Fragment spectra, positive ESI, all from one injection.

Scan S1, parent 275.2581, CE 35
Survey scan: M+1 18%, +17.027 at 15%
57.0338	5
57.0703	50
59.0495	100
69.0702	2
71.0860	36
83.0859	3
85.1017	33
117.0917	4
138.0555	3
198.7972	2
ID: Likely formula C16H34O3 ([M+H]+, ion C16H35O3+). Eluted at 3.2 min.
Fragment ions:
- m/z 57.0338 C3H5O+
- m/z 57.0703 C4H9+
- m/z 59.0495 C3H7O+
- m/z 71.0860 C5H11+
- m/z 85.1017 C6H13+ (C10H22O3 lost)
Ranked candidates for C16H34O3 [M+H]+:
- 0.11 1-(1-decoxypropan-2-yloxy)propan-2-ol, CCCCCCCCCCOCC(C)OCC(C)O
- 0.08 CC(C)CCCC(C)CCOCC(C)OCC(C)O (in silico)
- 0.81 not listed

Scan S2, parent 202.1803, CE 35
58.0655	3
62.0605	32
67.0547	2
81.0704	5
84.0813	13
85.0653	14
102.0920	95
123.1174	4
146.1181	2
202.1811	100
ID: 4-Hydroxy-1-(2-hydroxyethyl)-2,2,6,6-tetramethylpiperidine, C11H23NO2, [M+H]+, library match (level 2). SMILES CC1(C)CC(O)CC(C)(C)N1CCO Isomers are not excluded. Eluted at 3.2 min.
Fragment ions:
- m/z 58.0655 C3H8N+ (C8H16O2 lost)
- m/z 62.0605 C2H8NO+ (C9H16O lost)
- m/z 67.0547 C5H7+ (C6H17NO2 lost)
- m/z 81.0704 C6H9+ (C5H15NO2 lost)
- m/z 84.0813 C5H10N+ tetrahydropyridinium (piperidine type)
- m/z 85.0653 C5H9O+ (C6H15NO lost)
- m/z 102.0920 C5H12NO+ (C6H12O lost)
- m/z 123.1174 C9H15+ (C2H9NO2 lost)
- m/z 146.1181 C7H16NO2+ (C4H8 lost)
- m/z 202.1811 precursor

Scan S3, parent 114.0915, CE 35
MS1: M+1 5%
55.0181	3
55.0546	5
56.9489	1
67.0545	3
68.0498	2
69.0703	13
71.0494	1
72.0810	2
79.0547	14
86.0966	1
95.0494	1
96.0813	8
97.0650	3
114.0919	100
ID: Composition C6H12NO+; not identified further. Eluted at 3.2 min.
Fragment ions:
- m/z 55.0181 C3H3O+ (C3H9N lost)
- m/z 55.0546 C4H7+ (C2H5NO lost)
- m/z 67.0545 C5H7+ (CH5NO lost)
- m/z 68.0498 C4H6N+ (C2H6O lost)
- m/z 69.0703 C5H9+ (CH3NO lost)
- m/z 71.0494 C4H7O+ (C2H5N lost)
- m/z 72.0810 C4H10N+ (C2H2O lost)
- m/z 79.0547 C6H7+ (H2O + NH3 lost)
- m/z 86.0966 C5H12N+ (CO lost)
- m/z 96.0813 C6H10N+ (H2O lost)
- m/z 97.0650 C6H9O+ (NH3 lost)
- m/z 114.0919 precursor

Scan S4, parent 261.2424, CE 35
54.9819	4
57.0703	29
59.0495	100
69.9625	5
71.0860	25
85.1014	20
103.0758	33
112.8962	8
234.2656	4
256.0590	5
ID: Likely formula C15H32O3 ([M+H]+, ion C15H33O3+). Likely class: Organooxygen compounds. Eluted at 3.2 min.
Fragment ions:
- m/z 57.0703 C4H9+
- m/z 59.0495 C3H7O+
- m/z 71.0860 C5H11+ (C10H22O3 lost)
- m/z 85.1014 C6H13+ (C9H20O3 lost)
- m/z 103.0758 C5H11O2+ (C10H22O lost)
Ranked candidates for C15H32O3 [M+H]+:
- 0.45 1-[2-(2-methoxyethoxy)ethoxy]decane, CCCCCCCCCCOCCOCCOC
- 0.55 not listed

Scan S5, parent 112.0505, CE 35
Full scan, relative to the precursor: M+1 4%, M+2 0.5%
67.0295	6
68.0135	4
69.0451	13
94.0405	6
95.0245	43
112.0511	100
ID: Putatively Cytosine (C4H5N3O, [M+H]+): c1(=N)ccnc(O)[nH]1. Compound class: Diazines. Eluted at 3.3 min.
Fragment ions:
- m/z 67.0295 C3H3N2+ (CH3NO lost)
- m/z 68.0135 C3H2NO+ (CH4N2 lost)
- m/z 69.0451 C3H5N2+ (HNCO lost)
- m/z 94.0405 C4H4N3+ (H2O lost)
- m/z 95.0245 C4H3N2O+ (NH3 lost)
- m/z 112.0511 precursor

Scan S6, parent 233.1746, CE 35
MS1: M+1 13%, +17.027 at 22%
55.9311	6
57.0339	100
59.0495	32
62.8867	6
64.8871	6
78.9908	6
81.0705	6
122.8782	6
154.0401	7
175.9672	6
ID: Composition C12H25O4+; not identified further. Eluted at 3.3 min.
Fragment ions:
- m/z 57.0339 C3H5O+ (C9H20O3 lost)
- m/z 59.0495 C3H7O+ (C9H18O3 lost)
- m/z 81.0705 C6H9+ (C6H16O4 lost)
Ranked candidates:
- 0.05 C=CCOCC(C)OCC(C)OCC(C)O as [M+H]+
- 0.05 Tetrapropylene glycol, CC(O)COC(C)COC(C)COC(C)CO as [M+H-H2O]+
- 0.90 not listed

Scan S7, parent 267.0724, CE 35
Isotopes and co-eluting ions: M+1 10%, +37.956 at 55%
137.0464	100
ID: Likely formula C10H10N4O5 ([M+H]+, ion C10H11N4O5+). Eluted at 3.3 min.
Fragment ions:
- m/z 137.0464 C5H5N4O+ (C5H6O4 lost)
Ranked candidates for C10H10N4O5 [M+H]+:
- 0.45 O=CC(CO)OC(C=O)n1cnc2c(=O)[nH]cnc21
- 0.55 not listed

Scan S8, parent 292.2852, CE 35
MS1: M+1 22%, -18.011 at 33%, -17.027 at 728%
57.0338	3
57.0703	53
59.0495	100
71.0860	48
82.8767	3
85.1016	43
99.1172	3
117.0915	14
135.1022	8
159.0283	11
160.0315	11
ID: Likely formula C16H34O3 ([M+NH4]+, ion C16H38NO3+). Eluted at 3.3 min.
Fragment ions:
- m/z 57.0703 C4H9+
- m/z 59.0495 C3H7O+
- m/z 71.0860 C5H11+
- m/z 85.1016 C6H13+
- m/z 117.0915 C6H13O2+ (C10H25NO lost)
- m/z 135.1022 C6H15O3+ (C10H23N lost)

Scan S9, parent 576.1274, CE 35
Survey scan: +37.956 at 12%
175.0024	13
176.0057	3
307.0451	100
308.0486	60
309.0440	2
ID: No confident match or formula. Eluted at 3.3 min.

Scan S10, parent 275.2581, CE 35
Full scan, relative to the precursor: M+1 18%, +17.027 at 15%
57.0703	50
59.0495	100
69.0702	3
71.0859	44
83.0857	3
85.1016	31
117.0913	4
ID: Likely formula C16H34O3 ([M+H]+, ion C16H35O3+). Eluted at 3.3 min.
Fragment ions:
- m/z 57.0703 C4H9+
- m/z 59.0495 C3H7O+
- m/z 71.0859 C5H11+
- m/z 85.1016 C6H13+ (C10H22O3 lost)
- m/z 117.0913 C6H13O2+ (C10H22O lost)
Ranked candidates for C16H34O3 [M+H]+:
- 0.11 1-(1-decoxypropan-2-yloxy)propan-2-ol, CCCCCCCCCCOCC(C)OCC(C)O
- 0.08 CC(C)CCCC(C)CCOCC(C)OCC(C)O (in silico)
- 0.81 not listed

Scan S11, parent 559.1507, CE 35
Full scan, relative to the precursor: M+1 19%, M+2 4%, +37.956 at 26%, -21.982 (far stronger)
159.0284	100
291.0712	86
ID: Composition C20H24N8NaO10+; not identified further. This ion alone may not settle the call. Eluted at 3.3 min.
Fragment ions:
- m/z 159.0284 C5H4N4NaO+
- m/z 291.0712 C10H12N4NaO5+

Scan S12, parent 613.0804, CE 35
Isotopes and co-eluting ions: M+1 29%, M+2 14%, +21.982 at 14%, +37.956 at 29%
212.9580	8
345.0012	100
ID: No confident match or formula. Eluted at 3.3 min.

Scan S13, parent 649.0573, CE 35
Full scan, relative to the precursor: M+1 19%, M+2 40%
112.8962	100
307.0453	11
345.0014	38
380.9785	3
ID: Unassigned. Eluted at 3.3 min.

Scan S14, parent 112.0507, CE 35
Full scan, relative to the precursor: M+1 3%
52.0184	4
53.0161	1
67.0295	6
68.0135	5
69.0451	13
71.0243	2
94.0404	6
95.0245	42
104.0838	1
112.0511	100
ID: Putatively Cytosine (C4H5N3O, [M+H]+): c1(=N)ccnc(O)[nH]1. Class: Organoheterocyclic compounds > Diazines. Eluted at 3.3 min.
Fragment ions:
- m/z 52.0184 C3H2N+ (CH4N2O lost)
- m/z 67.0295 C3H3N2+ (CH3NO lost)
- m/z 68.0135 C3H2NO+ (CH4N2 lost)
- m/z 69.0451 C3H5N2+ (HNCO lost)
- m/z 71.0243 C2H3N2O+ (C2H3N lost)
- m/z 94.0404 C4H4N3+ (H2O lost)
- m/z 95.0245 C4H3N2O+ (NH3 lost)
- m/z 112.0511 precursor

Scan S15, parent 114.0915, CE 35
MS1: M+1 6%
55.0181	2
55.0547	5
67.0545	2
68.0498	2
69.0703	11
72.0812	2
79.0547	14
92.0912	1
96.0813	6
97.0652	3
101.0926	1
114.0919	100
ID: Composition C6H12NO+; not identified further. Eluted at 3.3 min.
Fragment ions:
- m/z 55.0181 C3H3O+ (C3H9N lost)
- m/z 55.0547 C4H7+ (C2H5NO lost)
- m/z 67.0545 C5H7+ (CH5NO lost)
- m/z 68.0498 C4H6N+ (C2H6O lost)
- m/z 69.0703 C5H9+ (CH3NO lost)
- m/z 72.0812 C4H10N+ (C2H2O lost)
- m/z 79.0547 C6H7+ (H2O + NH3 lost)
- m/z 96.0813 C6H10N+ (H2O lost)
- m/z 97.0652 C6H9O+ (NH3 lost)
- m/z 114.0919 precursor

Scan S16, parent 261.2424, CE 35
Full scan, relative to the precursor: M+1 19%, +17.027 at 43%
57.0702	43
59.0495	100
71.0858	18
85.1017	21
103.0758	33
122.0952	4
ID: Likely formula C15H32O3 ([M+H]+, ion C15H33O3+). Likely class: Organooxygen compounds. Eluted at 3.3 min.
Fragment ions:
- m/z 57.0702 C4H9+
- m/z 59.0495 C3H7O+
- m/z 71.0858 C5H11+ (C10H22O3 lost)
- m/z 85.1017 C6H13+ (C9H20O3 lost)
- m/z 103.0758 C5H11O2+ (C10H22O lost)
Ranked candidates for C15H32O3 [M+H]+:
- 0.45 1-[2-(2-methoxyethoxy)ethoxy]decane, CCCCCCCCCCOCCOCCOC
- 0.55 not listed

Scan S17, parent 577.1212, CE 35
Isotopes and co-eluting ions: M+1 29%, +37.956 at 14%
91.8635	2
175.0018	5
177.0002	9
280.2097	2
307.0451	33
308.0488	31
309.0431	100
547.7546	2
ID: No annotation. Eluted at 3.3 min.

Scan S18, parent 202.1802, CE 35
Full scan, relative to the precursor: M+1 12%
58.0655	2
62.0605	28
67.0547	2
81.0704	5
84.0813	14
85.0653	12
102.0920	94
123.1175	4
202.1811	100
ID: [M+H]+ of 4-Hydroxy-1-(2-hydroxyethyl)-2,2,6,6-tetramethylpiperidine (C11H23NO2); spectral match. CC1(C)CC(O)CC(C)(C)N1CCO Isomers are not excluded. Eluted at 3.3 min.
Fragment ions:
- m/z 62.0605 C2H8NO+ (C9H16O lost)
- m/z 67.0547 C5H7+ (C6H17NO2 lost)
- m/z 81.0704 C6H9+ (C5H15NO2 lost)
- m/z 84.0813 C5H10N+ tetrahydropyridinium (piperidine type)
- m/z 85.0653 C5H9O+ (C6H15NO lost)
- m/z 102.0920 C5H12NO+ (C6H12O lost)
- m/z 123.1175 C9H15+ (C2H9NO2 lost)
- m/z 202.1811 precursor

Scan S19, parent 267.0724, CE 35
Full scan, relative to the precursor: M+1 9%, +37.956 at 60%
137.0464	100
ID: Likely formula C10H10N4O5 ([M+H]+, ion C10H11N4O5+). Eluted at 3.3 min.
Fragment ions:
- m/z 137.0464 C5H5N4O+ (C5H6O4 lost)
Ranked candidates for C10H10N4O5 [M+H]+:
- 0.45 O=CC(CO)OC(C=O)n1cnc2c(=O)[nH]cnc21
- 0.55 not listed

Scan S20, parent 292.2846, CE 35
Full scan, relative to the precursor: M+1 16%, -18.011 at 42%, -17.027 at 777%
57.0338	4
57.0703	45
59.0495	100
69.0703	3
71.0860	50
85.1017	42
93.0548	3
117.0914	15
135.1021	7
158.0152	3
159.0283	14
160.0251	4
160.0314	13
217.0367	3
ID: Likely formula C16H34O3 ([M+NH4]+, ion C16H38NO3+). Eluted at 3.4 min.
Fragment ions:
- m/z 57.0703 C4H9+
- m/z 59.0495 C3H7O+
- m/z 71.0860 C5H11+
- m/z 85.1017 C6H13+
- m/z 117.0914 C6H13O2+ (C10H25NO lost)
- m/z 135.1021 C6H15O3+ (C10H23N lost)

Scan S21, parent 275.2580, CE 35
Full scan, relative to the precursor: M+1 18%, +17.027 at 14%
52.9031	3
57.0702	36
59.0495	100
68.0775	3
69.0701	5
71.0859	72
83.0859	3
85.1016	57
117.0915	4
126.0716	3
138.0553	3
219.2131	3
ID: Likely formula C16H34O3 ([M+H]+, ion C16H35O3+). Eluted at 3.4 min.
Fragment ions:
- m/z 57.0702 C4H9+
- m/z 59.0495 C3H7O+
- m/z 69.0701 C5H9+
- m/z 71.0859 C5H11+
- m/z 85.1016 C6H13+ (C10H22O3 lost)
Ranked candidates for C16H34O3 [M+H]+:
- 0.11 1-(1-decoxypropan-2-yloxy)propan-2-ol, CCCCCCCCCCOCC(C)OCC(C)O
- 0.08 CC(C)CCCC(C)CCOCC(C)OCC(C)O (in silico)
- 0.81 not listed

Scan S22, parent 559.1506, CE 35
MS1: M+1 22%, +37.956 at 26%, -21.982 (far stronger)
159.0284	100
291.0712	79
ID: Composition C20H24N8NaO10+; not identified further. Likely class: Purine nucleosides. Eluted at 3.4 min.
Fragment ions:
- m/z 159.0284 C5H4N4NaO+
- m/z 291.0712 C10H12N4NaO5+

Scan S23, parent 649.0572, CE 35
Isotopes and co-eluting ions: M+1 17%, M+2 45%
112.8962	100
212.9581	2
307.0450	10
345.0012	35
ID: Unassigned. Eluted at 3.4 min.

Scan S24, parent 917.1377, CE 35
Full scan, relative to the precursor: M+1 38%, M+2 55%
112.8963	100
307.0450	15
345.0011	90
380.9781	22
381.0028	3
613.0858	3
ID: Unknown. Eluted at 3.4 min.

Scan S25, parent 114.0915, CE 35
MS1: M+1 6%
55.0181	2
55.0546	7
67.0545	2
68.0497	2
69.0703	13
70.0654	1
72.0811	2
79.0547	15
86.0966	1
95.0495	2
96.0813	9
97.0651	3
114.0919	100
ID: Composition C6H12NO+; not identified further. Eluted at 3.4 min.
Fragment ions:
- m/z 55.0181 C3H3O+ (C3H9N lost)
- m/z 55.0546 C4H7+ (C2H5NO lost)
- m/z 67.0545 C5H7+ (CH5NO lost)
- m/z 68.0497 C4H6N+ (C2H6O lost)
- m/z 69.0703 C5H9+ (CH3NO lost)
- m/z 70.0654 C4H8N+ (C2H4O lost)
- m/z 72.0811 C4H10N+ (C2H2O lost)
- m/z 79.0547 C6H7+ (H2O + NH3 lost)
- m/z 86.0966 C5H12N+ (CO lost)
- m/z 96.0813 C6H10N+ (H2O lost)
- m/z 97.0651 C6H9O+ (NH3 lost)
- m/z 114.0919 precursor

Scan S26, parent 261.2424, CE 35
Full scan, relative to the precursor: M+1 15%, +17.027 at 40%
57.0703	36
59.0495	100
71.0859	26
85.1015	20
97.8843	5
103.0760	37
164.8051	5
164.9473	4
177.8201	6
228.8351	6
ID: Likely formula C15H32O3 ([M+H]+, ion C15H33O3+). Likely class: Organooxygen compounds. Eluted at 3.4 min.
Fragment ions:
- m/z 57.0703 C4H9+
- m/z 59.0495 C3H7O+
- m/z 71.0859 C5H11+ (C10H22O3 lost)
- m/z 85.1015 C6H13+ (C9H20O3 lost)
- m/z 103.0760 C5H11O2+ (C10H22O lost)
Ranked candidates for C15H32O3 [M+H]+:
- 0.45 1-[2-(2-methoxyethoxy)ethoxy]decane, CCCCCCCCCCOCCOCCOC
- 0.55 not listed

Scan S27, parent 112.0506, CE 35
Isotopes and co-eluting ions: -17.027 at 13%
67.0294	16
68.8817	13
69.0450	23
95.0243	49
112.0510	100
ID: Likely formula C4H5N3O ([M+H]+, ion C4H6N3O+). Eluted at 3.4 min.
Fragment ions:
- m/z 67.0294 C3H3N2+ (CH3NO lost)
- m/z 69.0450 C3H5N2+ (HNCO lost)
- m/z 95.0243 C4H3N2O+ (NH3 lost)
- m/z 112.0510 precursor
Ranked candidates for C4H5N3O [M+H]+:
- 0.16 Cytosine, N=c1ccnc(O)[nH]1
- 0.84 not listed

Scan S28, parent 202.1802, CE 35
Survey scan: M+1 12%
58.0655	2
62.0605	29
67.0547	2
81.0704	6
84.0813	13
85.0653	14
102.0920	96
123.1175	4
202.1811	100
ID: [M+H]+ of 4-Hydroxy-1-(2-hydroxyethyl)-2,2,6,6-tetramethylpiperidine (C11H23NO2); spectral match. CC1(C)CC(O)CC(C)(C)N1CCO Isomers are not excluded. Eluted at 3.4 min.
Fragment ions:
- m/z 62.0605 C2H8NO+ (C9H16O lost)
- m/z 67.0547 C5H7+ (C6H17NO2 lost)
- m/z 81.0704 C6H9+ (C5H15NO2 lost)
- m/z 84.0813 C5H10N+ tetrahydropyridinium (piperidine type)
- m/z 85.0653 C5H9O+ (C6H15NO lost)
- m/z 102.0920 C5H12NO+ (C6H12O lost)
- m/z 123.1175 C9H15+ (C2H9NO2 lost)
- m/z 202.1811 precursor

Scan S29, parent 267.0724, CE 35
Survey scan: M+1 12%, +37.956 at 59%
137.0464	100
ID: Likely formula C10H10N4O5 ([M+H]+, ion C10H11N4O5+). Eluted at 3.4 min.
Fragment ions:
- m/z 137.0464 C5H5N4O+ (C5H6O4 lost)
Ranked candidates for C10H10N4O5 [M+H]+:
- 0.45 O=CC(CO)OC(C=O)n1cnc2c(=O)[nH]cnc21
- 0.55 not listed

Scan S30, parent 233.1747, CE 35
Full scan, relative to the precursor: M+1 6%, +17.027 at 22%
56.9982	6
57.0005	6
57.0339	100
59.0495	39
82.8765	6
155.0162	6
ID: Composition C12H25O4+; not identified further. Eluted at 3.4 min.
Fragment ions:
- m/z 56.9982 C2HO2+ (C10H24O2 lost)
- m/z 57.0339 C3H5O+ (C9H20O3 lost)
- m/z 59.0495 C3H7O+ (C9H18O3 lost)
Ranked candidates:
- 0.05 Tetrapropylene glycol, CC(O)COC(C)COC(C)COC(C)CO as [M+H-H2O]+
- 0.04 3-[3-(3-prop-2-enoxypropoxy)propoxy]propan-1-ol, C=CCOCCCOCCCOCCCO as [M+H]+
- 0.03 CC=COC(C)COCC(C)OCC(C)O as [M+H]+ (in silico)
- 0.88 not listed

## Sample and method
Sample origin: Vibrio cholerae
Acquired on: Thermo Fusion Orbitrap
Run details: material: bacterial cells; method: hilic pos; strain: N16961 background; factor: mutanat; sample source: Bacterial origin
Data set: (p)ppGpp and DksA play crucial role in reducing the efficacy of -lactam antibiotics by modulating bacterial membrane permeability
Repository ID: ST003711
